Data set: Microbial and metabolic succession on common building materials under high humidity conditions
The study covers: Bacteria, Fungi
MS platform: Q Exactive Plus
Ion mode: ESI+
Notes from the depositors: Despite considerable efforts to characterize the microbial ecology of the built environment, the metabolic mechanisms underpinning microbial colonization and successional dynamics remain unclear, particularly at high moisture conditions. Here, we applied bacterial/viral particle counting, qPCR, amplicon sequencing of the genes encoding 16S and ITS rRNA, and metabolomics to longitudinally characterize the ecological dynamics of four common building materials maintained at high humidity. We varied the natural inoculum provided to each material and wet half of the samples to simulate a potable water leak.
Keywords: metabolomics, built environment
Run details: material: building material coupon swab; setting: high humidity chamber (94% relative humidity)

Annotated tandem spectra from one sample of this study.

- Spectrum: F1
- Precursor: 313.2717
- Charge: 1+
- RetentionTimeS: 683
(313.2720 100%) = C19H37O3+ (precursor)
(91.0545 66%) = C7H7+
(95.0857 59%) = C7H11+
(57.0706 57%) = C4H9+
(71.0861 49%) = C5H11+
(81.0704 38%) = C6H9+
(85.1016 28%) = C6H13+
(149.0231 27%)
(83.0857 26%) = C6H11+
(109.1011 26%) = C8H13+
(57.0340 18%) = C3H5O+
(97.1014 17%) = C7H13+
(67.0548 17%) = C5H7+
(69.0703 16%) = C5H9+
(123.1170 13%) = C9H15+
(89.0600 8%)
(257.2472 8%) = C16H33O2+
(103.0754 6%) = C5H11O2+
(55.0547 6%) = C4H7+
(72.9188 4%)
(276.0699 3%)
(101.1048 3%)
(225.8854 3%)
(132.0854 3%)
Result: Composition C19H37O3+; not identified further. Class: Glycerolipids. (p = 1.00)

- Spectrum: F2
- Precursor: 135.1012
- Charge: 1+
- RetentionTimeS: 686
(73.0653 100%) = C4H9O+
(89.0600 22%) = C4H9O2+
(74.0686 4%)
(59.0496 3%)
(117.0910 3%)
Result: Composition C6H15O3+; not identified further. Class: Organooxygen compounds. (p = 1.00)

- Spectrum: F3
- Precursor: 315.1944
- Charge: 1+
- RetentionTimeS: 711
(187.1111 100%) = C13H15O+
(315.1943 40%) = C20H27O3+ (precursor)
(91.0546 16%)
(269.1901 13%) = C19H25O+
(188.1147 9%)
(92.0580 9%)
(227.1404 8%)
(149.0231 5%)
(199.1115 4%) = C14H15O+
(251.1775 3%)
(213.1287 3%)
(228.2447 2%)
(113.9342 2%)
(90.8677 2%)
Result: [M+H]+ of C20H26O3. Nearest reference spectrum 1,4a-dimethyl-9-oxo-7-propan-2-yl-3,4,10,10a-tetrahydro-2H-phenanthrene-1-carboxylic acid, CC(C)c1ccc2c(c1)C(=O)CC1C(C)(C(=O)O)CCCC21C; the fit is partial, so an isomer is as likely. Belongs to Prenol lipids.

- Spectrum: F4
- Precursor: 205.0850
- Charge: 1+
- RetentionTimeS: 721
(149.0229 100%) = C8H5O3+
(57.0705 16%) = C4H9+
(87.0444 15%) = C4H7O2+
(196.8053 4%)
(142.8743 4%)
(72.9192 4%)
(192.2110 4%)
(85.0288 3%)
(61.9540 3%)
(92.9294 3%)
Result: Composition C12H13O3+; not identified further. (p = 1.00)

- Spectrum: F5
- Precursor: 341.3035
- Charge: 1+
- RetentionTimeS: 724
(341.3034 100%) = C21H41O3+ (precursor)
(95.0857 60%) = C7H11+
(57.0705 60%) = C4H9+
(71.0861 50%) = C5H11+
(81.0703 39%) = C6H9+
(85.1015 38%) = C6H13+
(109.1012 30%) = C8H13+
(301.1384 30%)
(97.1016 29%) = C7H13+
(67.0547 28%) = C5H7+
(69.0704 24%) = C5H9+
(83.0859 19%) = C6H11+
(285.2776 17%) = C18H37O2+
(57.0340 16%) = C3H5O+
(123.1166 10%) = C9H15+
(55.0549 7%) = C4H7+
(89.0602 7%)
(137.1316 7%) = C10H17+
(111.1168 6%) = C8H15+
(230.2334 4%)
(146.9864 4%)
(103.0751 4%) = C5H11O2+
(91.9349 4%)
(54.9506 3%)
Result: Composition C21H41O3+; not identified further. Class: Glycerolipids. (p = 1.00)

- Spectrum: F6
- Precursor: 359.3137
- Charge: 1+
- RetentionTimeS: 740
(95.0858 100%) = C7H11+
(81.0703 71%) = C6H9+
(57.0705 60%) = C4H9+
(71.0860 56%) = C5H11+
(109.1012 55%) = C8H13+
(341.3032 43%)
(85.1015 40%) = C6H13+
(67.0548 37%) = C5H7+
(97.1013 36%) = C7H13+
(69.0705 29%) = C5H9+
(83.0859 29%) = C6H11+
(123.1167 24%) = C9H15+
(55.0549 14%) = C4H7+
(111.1166 12%) = C8H15+
(342.3065 9%)
(285.2782 8%) = C18H37O2+
(57.0340 7%) = C3H5O+
(137.1320 7%) = C10H17+
(89.0598 3%)
(96.0891 3%)
(79.0546 3%)
(110.1043 3%)
(103.0758 2%) = C5H11O2+
(82.0739 2%)
Result: [M+H]+ of MG 18:0, C21H42O4; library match, given at the level the spectrum supports. Class: monoacylglycerol.

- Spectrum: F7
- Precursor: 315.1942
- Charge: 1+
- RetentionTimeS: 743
(187.1112 100%) = C13H15O+
(315.1948 31%) = C20H27O3+ (precursor)
(91.0546 19%) = C7H7+
(227.1427 11%) = C16H19O+
(188.1162 6%)
(269.1895 5%) = C19H25O+
(92.0581 5%)
(190.1999 4%)
(194.1076 4%)
(84.8879 4%)
(56.9686 4%)
Result: Composition C20H27O3+; not identified further. Class: Prenol lipids. (p = 1.00)

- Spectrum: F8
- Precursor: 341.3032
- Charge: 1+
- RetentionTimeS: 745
(341.3034 100%) = C21H41O3+ (precursor)
(57.0706 58%) = C4H9+
(95.0858 51%) = C7H11+
(71.0861 37%) = C5H11+
(81.0703 36%) = C6H9+
(85.1016 31%) = C6H13+
(109.1014 28%) = C8H13+
(97.1014 23%) = C7H13+
(83.0859 21%) = C6H11+
(57.0341 18%) = C3H5O+
(67.0548 18%) = C5H7+
(69.0705 17%) = C5H9+
(285.2785 11%) = C18H37O2+
(123.1169 11%) = C9H15+
(55.0549 11%) = C4H7+
(89.0601 9%)
(111.1169 4%) = C8H15+
(103.0757 4%) = C5H11O2+
(137.1327 4%) = C10H17+
(249.7998 3%)
(243.2570 3%)
(96.0889 2%)
(113.9381 2%)
Result: Composition C21H41O3+; not identified further. Class: Glycerolipids. (p = 1.00)

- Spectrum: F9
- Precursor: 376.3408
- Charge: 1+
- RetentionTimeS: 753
(341.3033 100%) = C21H41O3+
(95.0858 62%) = C7H11+
(81.0703 40%) = C6H9+
(109.1012 32%) = C8H13+
(71.0861 28%) = C5H11+
(97.1014 27%) = C7H13+
(57.0706 27%)
(83.0859 23%) = C6H11+
(123.1167 18%) = C9H15+
(67.0548 18%)
(85.1016 18%) = C6H13+
(342.3069 17%)
(69.0704 17%)
(285.2776 16%) = C18H37O2+
(111.1169 11%) = C8H15+
(137.1323 9%) = C10H17+
(267.2679 7%) = C18H35O+
(55.0549 6%)
(249.2579 4%) = C18H33+
(96.0891 4%)
(57.0340 3%)
(151.1480 3%) = C11H19+
Result: MG 18:0, C21H42O4, [M+NH4]+ (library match). Belongs to monoacylglycerol.

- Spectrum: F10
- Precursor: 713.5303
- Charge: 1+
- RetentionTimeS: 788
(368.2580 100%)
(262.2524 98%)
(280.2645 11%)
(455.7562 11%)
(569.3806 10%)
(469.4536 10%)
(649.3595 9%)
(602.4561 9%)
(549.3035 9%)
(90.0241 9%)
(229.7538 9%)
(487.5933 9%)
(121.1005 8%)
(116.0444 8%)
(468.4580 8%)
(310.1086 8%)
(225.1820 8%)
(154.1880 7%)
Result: Not annotated.

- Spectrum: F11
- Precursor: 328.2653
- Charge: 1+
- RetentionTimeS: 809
(75.0265 100%) = C3H7S+
(93.0368 33%) = C3H9OS+
(117.0729 22%) = C6H13S+
(304.2282 18%)
(286.2189 14%) = C16H32NOS+
Result: Formula C19H37NOS ([M+H]+), rings plus double bonds: 2. No structure assigned.

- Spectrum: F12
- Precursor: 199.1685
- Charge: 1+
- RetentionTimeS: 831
(69.0705 100%) = C5H9+
(74.0970 66%)
(111.1169 57%) = C8H15+
(100.0761 10%)
(158.1537 9%)
(106.8868 6%)
(134.9513 5%)
(80.0066 5%)
(57.0707 5%) = C4H9+
Result: Ion C12H23O2+, likely [M+H]+ of C12H22O2; structure open. (p = 0.96)

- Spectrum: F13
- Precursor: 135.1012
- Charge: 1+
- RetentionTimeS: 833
(73.0653 100%) = C4H9O+
(89.0600 24%) = C4H9O2+
(59.0497 4%)
Result: Composition C6H15O3+; not identified further. Class: Organooxygen compounds. (p = 1.00)

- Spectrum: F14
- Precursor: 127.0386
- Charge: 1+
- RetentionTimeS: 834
(109.0284 100%) = C6H5O2+
(69.0340 54%) = C4H5O+
(81.0339 46%) = C5H5O+
(127.0390 28%) = C6H7O3+ (precursor)
(109.1010 22%)
(81.0701 22%)
(97.0287 7%) = C5H5O2+
(67.0548 6%)
(99.0443 5%) = C5H7O2+
(53.0392 5%) = C4H5+
(109.0647 5%)
(71.0496 4%)
(85.0652 3%)
(83.0858 3%)
(95.0078 3%)
Result: Composition C6H7O3+; not identified further. (p = 1.00)

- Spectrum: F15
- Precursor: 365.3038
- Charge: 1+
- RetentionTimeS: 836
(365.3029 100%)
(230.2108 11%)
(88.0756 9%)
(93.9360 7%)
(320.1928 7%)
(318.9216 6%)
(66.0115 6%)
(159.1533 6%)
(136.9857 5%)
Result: Not annotated.

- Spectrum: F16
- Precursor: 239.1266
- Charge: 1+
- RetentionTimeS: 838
(105.0334 100%) = C7H5O+
(163.0745 89%) = C10H11O2+
(59.0497 35%) = C3H7O+
(103.0756 11%) = C5H11O2+
(113.8962 8%)
(133.8988 7%)
(64.9388 7%)
(119.0221 7%)
Result: Ion C13H19O4+, likely [M+H]+ of C13H18O4; structure open. (p = 0.98).
Structure candidates for C13H18O4 [M+H]+, most likely first: 2-[2-(2-methoxyethoxy)ethoxy]-1-phenylethanone, COCCOCCOCC(=O)c1ccccc1, p=0.14 | 1-(2-hydroxypropoxy)propan-2-yl benzoate, CC(O)COCC(C)OC(=O)c1ccccc1, p=0.09 | none of these, p=0.77

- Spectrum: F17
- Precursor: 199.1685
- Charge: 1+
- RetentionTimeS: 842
(69.0704 100%) = C5H9+
(74.0968 78%)
(111.1165 47%) = C8H15+
(100.0757 19%)
(158.1533 12%)
(83.0858 9%) = C6H11+
(72.0448 8%)
(126.0307 6%)
(153.0918 5%)
(57.9834 5%)
Result: Ion C12H23O2+, likely [M+H]+ of C12H22O2; structure open. (p = 0.97)

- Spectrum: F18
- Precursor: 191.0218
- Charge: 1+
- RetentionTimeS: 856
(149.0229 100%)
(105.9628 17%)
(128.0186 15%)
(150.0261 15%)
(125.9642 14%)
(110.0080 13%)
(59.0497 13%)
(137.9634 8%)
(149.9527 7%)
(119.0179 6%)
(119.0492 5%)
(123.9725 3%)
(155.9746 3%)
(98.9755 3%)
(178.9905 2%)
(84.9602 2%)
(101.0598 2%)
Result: No annotation.
